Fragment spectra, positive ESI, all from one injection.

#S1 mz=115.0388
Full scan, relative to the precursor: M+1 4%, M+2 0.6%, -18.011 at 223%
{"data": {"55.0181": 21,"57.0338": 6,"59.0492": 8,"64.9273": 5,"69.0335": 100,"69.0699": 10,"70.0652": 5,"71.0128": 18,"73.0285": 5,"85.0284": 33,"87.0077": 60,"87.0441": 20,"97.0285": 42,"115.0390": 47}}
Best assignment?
Composition C5H7O3+; not identified further. Retention time: 50 s. CE 60.
Peak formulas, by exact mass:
55.0181 C3H3O+ (C2H4O2 lost)
57.0338 C3H5O+ (C2H2O2 lost)
59.0492 C3H7O+ (C2O2 lost)
69.0335 C4H5O+ (CH2O2 lost)
71.0128 C3H3O2+ (C2H4O lost)
73.0285 C3H5O2+ (C2H2O lost)
85.0284 C4H5O2+ (CH2O lost)
87.0077 C3H3O3+ (C2H4 lost)
87.0441 C4H7O2+ (CO lost)
97.0285 C5H5O2+ (H2O lost)
115.0390 precursor

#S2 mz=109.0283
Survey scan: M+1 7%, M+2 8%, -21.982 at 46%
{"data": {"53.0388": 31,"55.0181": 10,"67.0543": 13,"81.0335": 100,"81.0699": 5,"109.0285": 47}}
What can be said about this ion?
Composition C6H5O2+; not identified further. Retention time: 50 s. CE 60.
Peak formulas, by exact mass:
53.0388 C4H5+ (C2O2 lost)
55.0181 C3H3O+ (C3H2O lost)
81.0335 C5H5O+ (CO lost)
109.0285 precursor

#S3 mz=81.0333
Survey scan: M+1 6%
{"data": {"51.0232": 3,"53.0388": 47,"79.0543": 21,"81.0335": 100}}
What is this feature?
Composition C5H5O+; not identified further. Retention time: 50 s. CE 60.
Peak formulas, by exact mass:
51.0232 C4H3+ (CH2O lost)
53.0388 C4H5+ (CO lost)
81.0335 precursor

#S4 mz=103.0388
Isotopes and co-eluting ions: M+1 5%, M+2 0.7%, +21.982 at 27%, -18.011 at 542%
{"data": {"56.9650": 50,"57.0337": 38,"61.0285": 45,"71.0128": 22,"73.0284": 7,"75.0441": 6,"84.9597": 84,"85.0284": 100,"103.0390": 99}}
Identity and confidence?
Ion C4H7O3+, likely [M+H]+ of C4H6O3; structure open. Retention time: 50 s. CE 60.
Chance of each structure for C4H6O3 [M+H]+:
3-hydroxy-2-methoxyprop-2-enal, COC(C=O)=CO: 0.35
3-methoxyoxirane-2-carbaldehyde, COC1OC1C=O: 0.10
3-methoxyprop-2-enoic acid, COC=CC(=O)O: 0.05
COC(O)=CC=O: 0.05
3-methoxy-2-oxopropanal, COCC(=O)C=O: 0.04
other: 0.41
Peak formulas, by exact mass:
57.0337 C3H5O+ (CH2O2 lost)
61.0285 C2H5O2+ (C2H2O lost)
71.0128 C3H3O2+ (CH4O lost)
73.0284 C3H5O2+ (CH2O lost)
75.0441 C3H7O2+ (CO lost)
85.0284 C4H5O2+ (H2O lost)
103.0390 precursor

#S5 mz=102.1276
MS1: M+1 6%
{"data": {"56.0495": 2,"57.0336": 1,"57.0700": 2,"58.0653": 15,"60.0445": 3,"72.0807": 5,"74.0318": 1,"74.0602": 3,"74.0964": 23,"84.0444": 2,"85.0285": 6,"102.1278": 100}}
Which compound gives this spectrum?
Ion C6H16N+, likely [M+H]+ of C6H15N; structure open. Retention time: 51 s. CE 60.
Chance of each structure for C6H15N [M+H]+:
Triethylamine, CCN(CC)CC: 0.57
hexylamine, CCCCCCN: 0.05
other: 0.38
Peak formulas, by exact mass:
57.0700 C4H9+ (C2H7N lost)
58.0653 C3H8N+ (C3H8 lost)
72.0807 C4H10N+ (C2H6 lost)
74.0964 C4H12N+ (C2H4 lost)
102.1278 precursor

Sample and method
Mass spectrometer: Thermo Q Exactive Orbitrap
Study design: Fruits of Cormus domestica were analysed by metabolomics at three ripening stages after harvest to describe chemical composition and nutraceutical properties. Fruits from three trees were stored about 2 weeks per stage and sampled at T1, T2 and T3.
Method: positive mode, data-dependent top5 MS2
Run type: pooled QC
Sample: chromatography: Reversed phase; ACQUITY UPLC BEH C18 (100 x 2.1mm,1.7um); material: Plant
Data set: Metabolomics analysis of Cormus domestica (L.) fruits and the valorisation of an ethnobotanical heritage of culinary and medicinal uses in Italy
